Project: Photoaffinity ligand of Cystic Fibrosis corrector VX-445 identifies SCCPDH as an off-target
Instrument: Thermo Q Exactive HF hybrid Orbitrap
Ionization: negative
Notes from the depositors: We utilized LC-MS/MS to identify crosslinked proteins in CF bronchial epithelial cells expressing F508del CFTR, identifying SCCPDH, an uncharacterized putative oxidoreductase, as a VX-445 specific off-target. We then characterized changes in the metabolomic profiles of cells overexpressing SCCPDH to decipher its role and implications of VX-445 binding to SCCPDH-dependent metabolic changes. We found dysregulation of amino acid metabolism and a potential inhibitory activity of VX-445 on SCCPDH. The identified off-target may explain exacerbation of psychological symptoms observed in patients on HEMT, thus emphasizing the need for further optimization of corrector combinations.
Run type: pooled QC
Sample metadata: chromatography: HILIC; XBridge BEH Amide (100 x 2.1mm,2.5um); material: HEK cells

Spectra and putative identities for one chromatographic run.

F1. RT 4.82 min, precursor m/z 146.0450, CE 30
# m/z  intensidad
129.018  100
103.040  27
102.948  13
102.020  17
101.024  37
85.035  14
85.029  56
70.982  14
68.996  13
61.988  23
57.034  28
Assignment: The ion is C5H8NO4-.
Annotated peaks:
  129.018: C5H5O4- (loss of NH3)
  103.040: C4H7O3- (loss of HNCO)
  102.020: C3H4NO3- (loss of C2H4O)
  101.024: C4H5O3- (loss of CH3NO)
  85.029: C4H5O2- (loss of CH3NO2)
  57.034: C3H5O- (loss of C2H3NO3)

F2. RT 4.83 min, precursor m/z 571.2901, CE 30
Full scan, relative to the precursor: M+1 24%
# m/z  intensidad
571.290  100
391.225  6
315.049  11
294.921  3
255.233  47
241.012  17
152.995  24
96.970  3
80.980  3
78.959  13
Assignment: Level 3: LPI 16:0 | C25H49O12P | [M-H]-.
Annotated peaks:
  571.290: C25H48O12P- precursor
  391.225: C19H36O6P-
  315.049: C9H16O10P-
  255.233: C16H31O2-
  152.995: C3H6O5P-
  96.970: H2O4P-
  78.959: O3P-

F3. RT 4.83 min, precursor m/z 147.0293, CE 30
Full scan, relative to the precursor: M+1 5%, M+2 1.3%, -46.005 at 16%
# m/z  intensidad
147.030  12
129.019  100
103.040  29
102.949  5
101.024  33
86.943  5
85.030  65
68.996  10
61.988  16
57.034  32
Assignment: The ion is C5H7O5-. Likely class: Hydroxy acids and derivatives.
Annotated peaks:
  147.030: C5H7O5- precursor
  129.019: C5H5O4- (loss of H2O)
  103.040: C4H7O3- (loss of CO2)
  101.024: C4H5O3- (loss of CH2O2)
  85.030: C4H5O2- (loss of CH2O3)
  57.034: C3H5O- (loss of C2H2O4)

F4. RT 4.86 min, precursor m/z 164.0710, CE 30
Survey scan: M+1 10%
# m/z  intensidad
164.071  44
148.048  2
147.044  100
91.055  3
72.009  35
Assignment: The ion is C9H10NO2-. Likely class: Carboxylic acids and derivatives.
Annotated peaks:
  164.071: C9H10NO2- precursor
  147.044: C9H7O2- (loss of NH3)
  72.009: C2H2NO2- (loss of C7H8)

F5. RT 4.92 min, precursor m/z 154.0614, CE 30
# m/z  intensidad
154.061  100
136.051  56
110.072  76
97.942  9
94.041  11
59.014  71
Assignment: The ion is C6H8N3O2-. Likely class: Azoles.
Annotated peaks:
  154.061: C6H8N3O2- precursor
  136.051: C6H6N3O- (loss of H2O)
  110.072: C5H8N3- (loss of CO2)
  94.041: C4H4N3- (loss of C2H4O2)
  59.014: C2H3O2- (loss of C4H5N3)

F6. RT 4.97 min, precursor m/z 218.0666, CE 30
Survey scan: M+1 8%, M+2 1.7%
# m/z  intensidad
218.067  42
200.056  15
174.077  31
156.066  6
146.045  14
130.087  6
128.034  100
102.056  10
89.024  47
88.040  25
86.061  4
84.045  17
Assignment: The ion is C8H12NO6-. Likely class: Carboxylic acids and derivatives.
Annotated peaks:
  218.067: C8H12NO6- precursor
  200.056: C8H10NO5- (loss of H2O)
  174.077: C7H12NO4- (loss of CO2)
  156.066: C7H10NO3- (loss of CH2O3)
  146.045: C5H8NO4- (loss of C3H4O2)
  130.087: C6H12NO2- (loss of C2O4)
  128.034: C5H6NO3- (loss of C3H6O3)
  102.056: C4H8NO2-
  89.024: C3H5O3-
  88.040: C3H6NO2-
  84.045: C4H6NO-

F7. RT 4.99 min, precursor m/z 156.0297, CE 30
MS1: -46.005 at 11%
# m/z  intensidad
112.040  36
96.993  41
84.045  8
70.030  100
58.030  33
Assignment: The ion is C6H6NO4-.
Annotated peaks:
  112.040: C5H6NO2- (loss of CO2)
  96.993: C4HO3- (loss of C2H5NO)
  84.045: C4H6NO- (loss of C2O3)
  70.030: C3H4NO- (loss of C3H2O3)
  58.030: C2H4NO- (loss of C4H2O3)

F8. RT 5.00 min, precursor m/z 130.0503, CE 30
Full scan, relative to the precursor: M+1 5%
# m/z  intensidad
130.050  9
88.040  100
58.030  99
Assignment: The ion is C5H8NO3-. Likely class: Carboxylic acids and derivatives.
Annotated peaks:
  130.050: C5H8NO3- precursor
  88.040: C3H6NO2- (loss of C2H2O)
  58.030: C2H4NO- (loss of C3H4O2)

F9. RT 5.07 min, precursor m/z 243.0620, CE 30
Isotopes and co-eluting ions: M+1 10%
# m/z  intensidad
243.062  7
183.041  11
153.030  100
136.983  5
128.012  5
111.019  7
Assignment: The ion is C9H11N2O6-.
Annotated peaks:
  243.062: C9H11N2O6- precursor
  183.041: C7H7N2O4- (loss of C2H4O2)
  153.030: C6H5N2O3- (loss of C3H6O3)
  111.019: C4H3N2O2-

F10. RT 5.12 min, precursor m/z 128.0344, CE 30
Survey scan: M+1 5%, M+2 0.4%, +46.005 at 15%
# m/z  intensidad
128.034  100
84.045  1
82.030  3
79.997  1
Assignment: The ion is C5H6NO3-.
Annotated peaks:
  128.034: C5H6NO3- precursor
  84.045: C4H6NO- (loss of CO2)
  82.030: C4H4NO- (loss of CH2O2)

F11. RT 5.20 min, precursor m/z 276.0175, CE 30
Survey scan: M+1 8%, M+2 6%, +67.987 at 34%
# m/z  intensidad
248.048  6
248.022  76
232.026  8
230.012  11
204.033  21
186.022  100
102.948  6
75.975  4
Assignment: Best ion formula, uncertain: C9H10NO7S-.
Annotated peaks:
  248.022: C8H10NO6S- (loss of CO)
  232.026: C8H10NO5S- (loss of CO2)
  230.012: C8H8NO5S- (loss of CH2O2)
  204.033: C7H10NO4S- (loss of C2O3)
  186.022: C7H8NO3S- (loss of C2H2O4)

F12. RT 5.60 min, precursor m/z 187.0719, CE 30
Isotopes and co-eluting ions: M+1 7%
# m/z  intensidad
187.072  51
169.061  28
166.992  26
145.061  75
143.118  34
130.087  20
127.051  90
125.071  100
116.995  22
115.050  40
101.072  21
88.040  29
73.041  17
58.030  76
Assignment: C7H12N2O4, [M-H]-: Aceglutamide or an isomer (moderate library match). CC(O)=NC(CCC(=N)O)C(=O)O. (Organic acids and derivatives > Carboxylic acids and derivatives).
Annotated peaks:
  187.072: C7H11N2O4- precursor
  169.061: C7H9N2O3- (loss of H2O)
  145.061: C5H9N2O3- (loss of C2H2O)
  127.051: C5H7N2O2- (loss of C2H4O2)
  125.071: C6H9N2O- (loss of CH2O3)
  101.072: C4H9N2O- (loss of C3H2O3)
  58.030: C2H4NO-

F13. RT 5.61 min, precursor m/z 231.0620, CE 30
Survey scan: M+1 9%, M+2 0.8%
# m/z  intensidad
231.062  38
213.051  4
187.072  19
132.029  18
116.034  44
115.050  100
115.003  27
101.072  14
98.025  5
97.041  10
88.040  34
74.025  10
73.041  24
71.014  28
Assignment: The ion is C8H11N2O6-. Likely class: Carboxylic acids and derivatives.
Annotated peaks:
  231.062: C8H11N2O6- precursor
  213.051: C8H9N2O5- (loss of H2O)
  187.072: C7H11N2O4- (loss of CO2)
  132.029: C4H6NO4- (loss of C4H5NO2)
  116.034: C4H6NO3-
  115.050: C4H7N2O2-
  115.003: C4H3O4-
  101.072: C4H9N2O-
  98.025: C4H4NO2-
  97.041: C4H5N2O-
  88.040: C3H6NO2-
  74.025: C2H4NO2-
  73.041: C2H5N2O-
  71.014: C3H3O2-

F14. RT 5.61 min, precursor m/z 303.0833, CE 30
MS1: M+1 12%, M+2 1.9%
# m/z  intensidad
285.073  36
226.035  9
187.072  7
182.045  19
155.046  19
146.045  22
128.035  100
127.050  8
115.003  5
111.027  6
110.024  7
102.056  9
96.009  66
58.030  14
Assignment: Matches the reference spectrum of spaglumic acid. Formula C11H16N2O8, ion [M-H]-, structure CC(=O)NC(CC(=O)O)C(=O)NC(CCC(=O)O)C(=O)O. Class: Organic acids and derivatives / Carboxylic acids and derivatives.
Annotated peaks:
  285.073: C11H13N2O7- (loss of H2O)
  226.035: C9H8NO6- (loss of C2H7NO2)
  182.045: C8H8NO4-
  155.046: C6H7N2O3-
  146.045: C5H8NO4- (piece *NC(CCC(=O)O)C(=O)O)
  128.035: C5H6NO3- (piece *C(CC(=O)O)NC(C)=O)
  102.056: C4H8NO2-
  96.009: C4H2NO2-
  58.030: C2H4NO-

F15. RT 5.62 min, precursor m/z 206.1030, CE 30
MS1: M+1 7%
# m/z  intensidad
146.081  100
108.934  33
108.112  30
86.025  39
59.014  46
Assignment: The ion is C8H16NO5-.
Annotated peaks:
  146.081: C6H12NO3- (loss of C2H4O2)
  86.025: C3H4NO2-
  59.014: C2H3O2-

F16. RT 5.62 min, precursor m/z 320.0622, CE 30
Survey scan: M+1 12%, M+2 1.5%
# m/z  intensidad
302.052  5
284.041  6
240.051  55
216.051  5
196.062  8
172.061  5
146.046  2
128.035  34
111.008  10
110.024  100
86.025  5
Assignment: Likely formula C11H15NO10 ([M-H]-, ion C11H14NO10-). Likely class: Carboxylic acids and derivatives.
Annotated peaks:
  302.052: C11H12NO9- (loss of H2O)
  284.041: C11H10NO8- (loss of 2 H2O)
  240.051: C10H10NO6- (loss of CH4O4)
  216.051: C8H10NO6-
  196.062: C9H10NO4-
  172.061: C7H10NO4-
  128.035: C5H6NO3-
  111.008: C5H3O3-
  110.024: C5H4NO2-
  86.025: C3H4NO2-
Structure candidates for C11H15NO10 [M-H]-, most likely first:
  O=C(O)CCC(NC(=O)CC(O)(CC(=O)O)C(=O)O)C(=O)O, p=0.47
  O=C(O)CCC(NC(=O)C(O)(CC(=O)O)CC(=O)O)C(=O)O, p=0.30
  other, p=0.23

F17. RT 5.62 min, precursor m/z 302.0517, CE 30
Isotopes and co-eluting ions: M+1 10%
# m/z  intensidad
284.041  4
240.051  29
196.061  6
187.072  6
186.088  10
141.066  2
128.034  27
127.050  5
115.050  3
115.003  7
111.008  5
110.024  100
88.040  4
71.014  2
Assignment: Likely formula C11H13NO9 ([M-H]-, ion C11H12NO9-). Likely class: Carboxylic acids and derivatives.
Annotated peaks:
  240.051: C10H10NO6- (loss of CH2O3)
  196.061: C9H10NO4-
  128.034: C5H6NO3-
  115.003: C4H3O4-
  111.008: C5H3O3-
  110.024: C5H4NO2-
Structure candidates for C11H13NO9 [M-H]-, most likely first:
  O=C(O)CCC(C(=O)O)N1C(=O)CC(O)(CC(=O)O)C1=O, p=0.12
  O=C(O)C=C(CC(=O)NC(CCC(=O)O)C(=O)O)C(=O)O (in silico), p=0.11
  other, p=0.77

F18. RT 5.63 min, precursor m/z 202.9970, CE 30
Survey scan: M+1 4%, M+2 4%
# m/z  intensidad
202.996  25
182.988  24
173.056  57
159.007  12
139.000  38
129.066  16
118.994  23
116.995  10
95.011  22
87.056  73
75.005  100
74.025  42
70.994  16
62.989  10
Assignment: Likely formula C5H4F4O4 ([M-H]-, ion C5H3F4O4-).
Annotated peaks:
  202.996: C5H3F4O4- precursor
  159.007: C4H3F4O2- (loss of CO2)
  139.000: C4H2F3O2- (loss of CHFO2)
  118.994: C4HF2O2- (loss of CH2F2O2)
  95.011: C3H2F3-
  75.005: C3HF2-
  62.989: CFO2-
Structure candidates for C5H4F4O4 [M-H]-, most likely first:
  2,2,4,4-tetrafluoropentanedioic acid, O=C(O)C(F)(F)CC(F)(F)C(=O)O, p=0.31
  2,2,3,3-tetrafluoropentanedioic acid, O=C(O)CC(F)(F)C(F)(F)C(=O)O, p=0.21
  2,2,3,4-tetrafluoropentanedioic acid, O=C(O)C(F)C(F)C(F)(F)C(=O)O, p=0.07
  other, p=0.41

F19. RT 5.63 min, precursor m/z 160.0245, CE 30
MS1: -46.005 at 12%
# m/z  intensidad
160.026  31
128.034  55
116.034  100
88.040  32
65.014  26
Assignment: The ion is C5H6NO5-. Likely class: Carboxylic acids and derivatives.
Annotated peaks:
  160.026: C5H6NO5- precursor
  116.034: C4H6NO3- (loss of CO2)
  88.040: C3H6NO2- (loss of C2O3)

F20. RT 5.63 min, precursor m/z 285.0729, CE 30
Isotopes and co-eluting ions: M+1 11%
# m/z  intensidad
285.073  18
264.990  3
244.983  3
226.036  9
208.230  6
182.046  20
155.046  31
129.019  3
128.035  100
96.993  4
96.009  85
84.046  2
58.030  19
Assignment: The ion is C11H13N2O7-. Likely class: Carboxylic acids and derivatives.
Annotated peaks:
  285.073: C11H13N2O7- precursor
  226.036: C9H8NO6- (loss of C2H5NO)
  182.046: C8H8NO4-
  155.046: C6H7N2O3-
  128.035: C5H6NO3-
  96.009: C4H2NO2-
  58.030: C2H4NO-
